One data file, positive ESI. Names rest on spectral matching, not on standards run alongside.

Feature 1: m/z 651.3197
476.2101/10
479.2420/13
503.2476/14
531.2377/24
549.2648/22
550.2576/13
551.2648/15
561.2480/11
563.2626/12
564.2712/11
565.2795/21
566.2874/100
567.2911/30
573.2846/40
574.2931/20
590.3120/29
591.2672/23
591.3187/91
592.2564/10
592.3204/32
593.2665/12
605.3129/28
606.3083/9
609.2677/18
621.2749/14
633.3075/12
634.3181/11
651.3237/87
Formula only (level 4): ion C36H40FN8O3+; adduct uncertain. It comes off at 334 s.
Annotated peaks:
- 476.2101: C26H27FN5O3+
- 479.2420: C28H29N7O+•
- 549.2648: C34H34FN4O2+
- 550.2576: C31H32N7O3+
- 551.2648: C34H31N8+
- 561.2480: C32H31N7O3+•
- 563.2626: C32H33N7O3+•
- 564.2712: C32H34N7O3+ loss of C4H6FN
- 565.2795: C32H35N7O3+•
- 566.2874: C32H36N7O3+ loss of C4H4FN
- 593.2665: C34H34FN6O3+ loss of C2H6N2
- 605.3129: C35H38FN8O+ loss of CH2O2
- 621.2749: C34H34FN8O3+ loss of C2H6
- 633.3075: C36H38FN8O2+ loss of H2O
- 634.3181: C36H39FN8O2+•
- 651.3237: C36H40FN8O3+ precursor

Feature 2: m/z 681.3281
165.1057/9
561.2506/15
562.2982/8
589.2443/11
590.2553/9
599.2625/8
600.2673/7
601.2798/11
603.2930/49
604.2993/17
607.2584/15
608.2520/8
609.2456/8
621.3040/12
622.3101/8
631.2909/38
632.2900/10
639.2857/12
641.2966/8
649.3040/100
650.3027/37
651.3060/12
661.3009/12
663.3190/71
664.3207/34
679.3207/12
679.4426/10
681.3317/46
Ion C39H45N4O7+, likely [M+H]+ of C39H44N4O7; structure open. Likely class: Tetrapyrroles and derivatives. It comes off at 334 s.
Annotated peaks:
- 561.2506: C34H33N4O4+
- 589.2443: C37H35NO6+•
- 590.2553: C37H36NO6+ loss of C2H9N3O
- 601.2798: C37H37N4O4+ loss of C2H8O3
- 603.2930: C34H41N3O7+•
- 607.2584: C37H37NO7+•
- 631.2909: C38H39N4O5+ loss of CH6O2
- 641.2966: C36H41N4O7+ loss of C3H4
- 649.3040: C38H41N4O6+ loss of CH4O
- 663.3190: C39H43N4O6+ loss of H2O
- 681.3317: C39H45N4O7+ precursor

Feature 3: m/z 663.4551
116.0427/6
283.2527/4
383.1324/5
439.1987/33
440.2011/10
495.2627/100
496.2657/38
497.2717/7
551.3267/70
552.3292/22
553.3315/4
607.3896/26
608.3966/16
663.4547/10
C42H63O4P, seen as [M+H]+. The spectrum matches Tris(2,4-di-tert-butylphenyl)phosphate, CC(C)(C)c1ccc(OP(=O)(Oc2ccc(C(C)(C)C)cc2C(C)(C)C)Oc2ccc(C(C)(C)C)cc2C(C)(C)C)c(C(C)(C)C)c1 (MSI level 2). Isomers are not excluded. Belongs to Organic phosphoric acids and derivatives. It comes off at 485 s.
Annotated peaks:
- 551.3267: C34H48O4P+
- 607.3896: C38H56O4P+ loss of C4H8
- 608.3966: C38H57O4P+•
- 663.4547: C42H64O4P+ precursor

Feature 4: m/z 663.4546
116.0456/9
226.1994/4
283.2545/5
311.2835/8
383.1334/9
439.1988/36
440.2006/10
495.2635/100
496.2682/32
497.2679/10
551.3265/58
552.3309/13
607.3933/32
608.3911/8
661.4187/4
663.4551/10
[M+H]+ of Tris(2,4-di-tert-butylphenyl)phosphate (C42H63O4P); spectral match. CC(C)(C)c1ccc(OP(=O)(Oc2ccc(C(C)(C)C)cc2C(C)(C)C)Oc2ccc(C(C)(C)C)cc2C(C)(C)C)c(C(C)(C)C)c1. It comes off at 486 s.
Annotated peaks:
- 551.3265: C34H48O4P+
- 607.3933: C38H56O4P+ loss of C4H8
- 663.4551: C42H64O4P+ precursor

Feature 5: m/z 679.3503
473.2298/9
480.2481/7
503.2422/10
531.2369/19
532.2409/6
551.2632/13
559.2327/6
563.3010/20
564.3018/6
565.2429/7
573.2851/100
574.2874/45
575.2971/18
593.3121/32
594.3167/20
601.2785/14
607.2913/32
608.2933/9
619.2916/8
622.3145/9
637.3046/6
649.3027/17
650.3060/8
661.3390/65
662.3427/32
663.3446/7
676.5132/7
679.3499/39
Best formula C41H47FN4O2S as [M+H]+; not identified further. It comes off at 372 s.
Annotated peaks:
- 531.2369: C36H35O2S+
- 551.2632: C34H36FN4S+
- 563.3010: C38H42FNS+•
- 565.2429: C34H34FN4OS+
- 573.2851: C39H40FNS+•
- 575.2971: C39H43O2S+
- 594.3167: C37H44N3O2S+ loss of C4H4FN
- 601.2785: C38H38FN4S+ loss of C3H10O2
- 607.2913: C37H40FN4OS+ loss of C4H8O
- 622.3145: C40H45FNO2S+ loss of CH3N3
- 649.3027: C39H42FN4O2S+ loss of C2H6
- 661.3390: C41H46FN4OS+ loss of H2O
- 679.3499: C41H48FN4O2S+ precursor

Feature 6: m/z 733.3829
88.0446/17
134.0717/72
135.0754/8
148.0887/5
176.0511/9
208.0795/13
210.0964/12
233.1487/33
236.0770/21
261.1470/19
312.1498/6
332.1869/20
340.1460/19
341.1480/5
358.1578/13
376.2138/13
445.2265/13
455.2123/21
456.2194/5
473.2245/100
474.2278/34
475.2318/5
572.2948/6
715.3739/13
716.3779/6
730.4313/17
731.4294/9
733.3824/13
C38H50FN8O6+ fits the precursor and fragments; [M+H]+ of C38H49FN8O6. Structure not assigned. It comes off at 24 s.
Annotated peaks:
- 148.0887: C5H11FN3O+
- 176.0511: C10H7FNO+
- 210.0964: C7H16NO6+
- 233.1487: C10H21N2O4+
- 236.0770: C9H10N5O3+
- 261.1470: C9H18FN6O2+
- 340.1460: C19H19FN3O2+
- 455.2123: C29H28FN2O2+
- 715.3739: C38H48FN8O5+ loss of H2O
- 733.3824: C38H50FN8O6+ precursor

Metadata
Sample origin: Moorena bouillonii
Instrument: impact HD
Setting: Lakshadweep Islands
Extract: dichloromethane-methanol (2:1)
Latitude and longitude as deposited: 10.57 N, 72.63 E
Material: cyanobacterial biomass
Shrimp association: shrimp
Title: Moorena bouillonii extracts
